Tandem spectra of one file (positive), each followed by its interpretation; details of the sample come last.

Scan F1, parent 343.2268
297.2207:999[C21H29O+ loss of CH2O2] 119.0855:540[C9H11+] 133.1011:462 315.2315:445[C21H31O2+ loss of CO] 187.1481:428[C14H19+] 269.1896:410[C19H25O+ loss of C3H6O2] 89.0597:384 173.1325:284[C13H17+] 159.1169:233[C12H15+] 133.0858:232 95.0855:183[C7H11+] 145.1011:139[C11H13+] 105.0698:139[C8H9+] 81.0700:137[C6H9+] 107.0855:125[C8H11+] 147.1168:113[C11H15+] 279.2097:110[C21H27+ loss of CH2O2 + H2O] 298.2242:105 327.2010:103 121.1012:100[C9H13+] 123.0804:99[C8H11O+] 343.2232:85[C22H31O3+ (precursor)] 161.1324:83[C12H17+] 239.1790:78[C18H23+] 93.0699:74[C7H9+] 123.1166:72[C9H15+] 185.1328:71[C14H17+] 135.1168:66[C10H15+] 131.0853:66[C10H11+] 109.1013:62[C8H13+] 157.1016:61[C12H13+] 57.0339:61[C3H5O+] 215.1430:58[C15H19O+] 163.1115:56[C11H15O+] 233.1534:56[C15H21O2+] 257.1906:54[C18H25O+ loss of C4H6O2]
Assignment: The ion is C22H31O3+. Estimated probability 1.00. tR 4.8 min.

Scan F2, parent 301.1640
121.1012:999[C9H13+] 93.0699:796[C7H9+] 79.0544:632[C6H7+] 89.0598:169[C4H9O2+] 55.0547:91[C4H7+] 149.0962:81[C10H13O+] 133.0860:77 107.0855:71[C8H11+] 122.1045:58 81.0701:50[C6H9+] 283.1737:49 105.0700:47[C8H9+] 95.0856:43[C7H11+] 139.1120:37 91.0542:35 162.1360:31 94.0732:28 67.0546:28 69.0701:25 123.0805:22 119.0857:22 177.1116:20 85.0650:20 109.1013:19 95.0493:19 80.0577:18 97.0646:18 133.1009:18 181.1225:17 161.1330:16 90.0631:14 57.0704:14 57.0340:13 278.1462:12 284.1794:12 269.1422:11
Assignment: Likely formula C15H24O6 ([M+H]+, ion C15H25O6+). Estimated probability 0.89. tR 4.8 min.

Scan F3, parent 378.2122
121.1011:999[C9H13+] 93.0699:453[C7H9+] 79.0544:370[C6H7+] 319.1513:99 301.1638:75[C15H25O6+ loss of C2H7NO2] 237.1482:64[C14H21O3+] 122.1044:49 177.1273:44[C12H17O+] 241.1434:40 72.0810:32 55.0547:27 181.1224:25 139.1116:23 259.1302:20 149.0961:19 81.0700:19 94.0731:19 107.0855:18 135.1167:17 95.0855:17 105.0698:17 91.0542:14 361.2851:13 362.2699:12 119.0856:12 67.0544:11 159.1168:11 344.2586:11 162.1358:10
Assignment: Likely formula C17H28O8 ([M+NH4]+, ion C17H32NO8+). Class: Carboxylic acids and derivatives. Estimated probability 0.99. tR 4.8 min.
Possible structures for C17H28O8 [M+NH4]+ (probability): 4,6,8-triacetyloxynonan-2-yl acetate, CC(=O)OC(C)CC(CC(CC(C)OC(C)=O)OC(C)=O)OC(C)=O, p=0.21; [5-acetyloxy-3,3-bis(2-acetyloxyethyl)pentyl] acetate, CC(=O)OCCC(CCOC(C)=O)(CCOC(C)=O)CCOC(C)=O, p=0.14; [(2R,3R,4R,5S)-3,4,5-triacetyloxynonan-2-yl] acetate, CCCCC(OC(C)=O)C(OC(C)=O)C(OC(C)=O)C(C)OC(C)=O, p=0.06; none of these, p=0.59

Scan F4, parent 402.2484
95.0857:999[C7H11+] 81.0700:962[C6H9+] 121.1008:734[C9H13+] 109.1013:725[C8H13+] 72.0809:714 385.2215:703[C20H33O7+ loss of NH3] 367.2234:648 107.0855:641[C8H11+] 83.0854:611[C6H11+] 135.1165:593[C10H15+] 173.0783:587 55.0546:557[C4H7+] 389.7165:532 126.0911:528 161.1325:526[C12H17+] 133.1010:525 93.0698:506[C7H9+] 67.0545:446[C5H7+] 145.1008:419[C11H13+] 105.0696:410[C8H9+] 89.0596:410[C4H9O2+] 159.1167:401[C12H15+] 121.0647:397[C8H9O+] 79.0543:396[C6H7+] 119.0852:386[C9H11+] 57.0703:377[C4H9+] 297.2201:361 99.0804:360[C6H11O+] 237.1467:332 315.2304:320 173.1324:224[C13H17+] 69.0702:219[C5H9+] 147.1170:213[C11H15+] 177.1272:210[C12H17O+] 97.0647:205[C6H9O+] 135.0802:202[C9H11O+]
Assignment: Tentative composition C20H36NO7+. Estimated probability 0.63. tR 4.8 min.

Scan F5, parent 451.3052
81.0700:999[C6H9+] 93.0699:883[C7H9+] 95.0854:821[C7H11+] 133.1012:818 109.1012:776[C8H13+] 119.0855:747[C9H11+] 105.0699:579[C8H9+] 175.1481:539[C13H19+] 107.0855:537[C8H11+] 221.1535:527[C14H21O2+] 85.0649:518[C5H9O+] 121.1011:513[C9H13+] 67.0545:494[C5H7+] 145.1012:477[C11H13+] 147.1170:454[C11H15+] 79.0545:444[C6H7+] 149.1325:436[C11H17+] 135.1169:416[C10H15+] 185.1324:407[C14H17+] 99.0804:395[C6H11O+] 203.1431:366[C14H19O+] 161.1324:362[C12H17+] 91.0541:352[C7H7+] 69.0701:339[C5H9+] 97.0648:335[C6H9O+] 131.0856:322[C10H11+] 391.2112:284 137.0961:263[C9H13O+] 71.0494:253[C4H7O+] 83.0855:249[C6H11+] 193.1590:247[C13H21O+] 95.0492:237[C6H7O+] 159.1167:235[C12H15+] 177.1272:231[C12H17O+] 109.0649:222[C7H9O+] 111.0807:218[C7H11O+]
Assignment: The ion is C26H43O6+. Estimated probability 0.95. tR 4.8 min.

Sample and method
Sample origin: Homo sapiens
Mass spectrometer: Q Exactive
Study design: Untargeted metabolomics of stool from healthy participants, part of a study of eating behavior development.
Material: stool
Extract: ethanol-water (9:1)
Clinical group: healthy
Method: C18 RP-UHPLC, Q Exactive, positive mode
Data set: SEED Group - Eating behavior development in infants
Tags: Metabolomics
